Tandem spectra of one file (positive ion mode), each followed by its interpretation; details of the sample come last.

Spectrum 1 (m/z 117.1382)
strong (>30%): 72.0808 [C4H10N+ (loss of C2H7N)] 100.1120 [C6H14N+ (loss of NH3)]
medium (5-30%): 55.0545 [C4H7+ (loss of C2H10N2)] 72.0443
Result: Ion C6H17N2+, likely [M+H]+ of C6H16N2; structure open. Class: Organonitrogen compounds. Retention 1.1 min.

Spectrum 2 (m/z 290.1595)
strong (>30%): 85.0283 [C4H5O2+] 111.0440 [C6H7O2+] 290.1595 [precursor]
medium (5-30%): 55.0544 [C4H7+] 60.0810 [C3H10N+] 83.0490 [C5H7O+] 101.0597 [C5H9O2+] 129.0546 [C6H9O3+] 147.0652 213.0755 [C10H13O5+ (loss of C3H11NO)] 231.0862 [C10H15O6+ (loss of C3H9N)]
Result: C13H23NO6, seen as [M+H]+: CAR 6:1;O2. Retention 1.1 min.

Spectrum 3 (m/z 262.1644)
strong (>30%): 85.0283 [C4H5O2+] 262.1645 [precursor]
medium (5-30%): 59.0493 [C3H7O+] 60.0809 [C3H10N+] 145.0495 [C6H9O4+]
Result: Lipid: CAR 5:0;O (C12H23NO5, [M+H]+). Retention 1.1 min.

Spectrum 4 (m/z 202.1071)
strong (>30%): 70.0651 [C4H8N+] 202.1073 [precursor]
medium (5-30%): 67.0541 [C5H7+] 69.0699 [C5H9+] 70.0288 [C3H4NO+] 71.0684 73.0283 [C3H5O2+] 95.0491 [C6H7O+] 98.0236 [C4H4NO2+] 116.0343 [C4H6NO3+ (loss of C5H10O)] 124.0759 [C7H10NO+ (loss of C2H6O3)] 127.0388 [C6H7O3+ (loss of C3H9NO)] 142.0862 [C7H12NO2+ (loss of C2H4O2)] 184.0969 [C9H14NO3+ (loss of H2O)]
Result: Ion formula C9H16NO4+; adduct and structure open. Retention 1.1 min.

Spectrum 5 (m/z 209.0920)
strong (>30%): 94.0650 [C6H8N+] 118.0651 [C8H8N+ (loss of C2H5NO3)] 120.0443 [C7H6NO+ (loss of C3H7NO2)] 136.0756 146.0599 [C9H8NO+ (loss of CH5NO2)] 174.0548 [C10H8NO2+ (loss of H2O + NH3)] 192.0654 [C10H10NO3+ (loss of NH3)]
medium (5-30%): 74.0236 [C2H4NO2+] 99.0076 [C4H3O3+] 104.0495 [C7H6N+] 132.0443 [C8H6NO+ (loss of C2H7NO2)] 150.0548 [C8H8NO2+ (loss of C2H5NO)] 163.0859 [C9H11N2O+ (loss of CH2O2)] 164.0704 [C9H10NO2+ (loss of CH3NO)]
Result: Putatively Kynurenine (C10H12N2O3, [M+H]+): Nc1ccccc1C(=O)CC(N)C(=O)O. Retention 1.2 min.

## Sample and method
Species: Mus musculus
Instrument: Q Exactive
Genotype: Baat knockout
Extract: 70% methanol
Material: liver
Study: BAAT knockout mouse metabolome
Keywords: Mouse, bile acid, BAAT
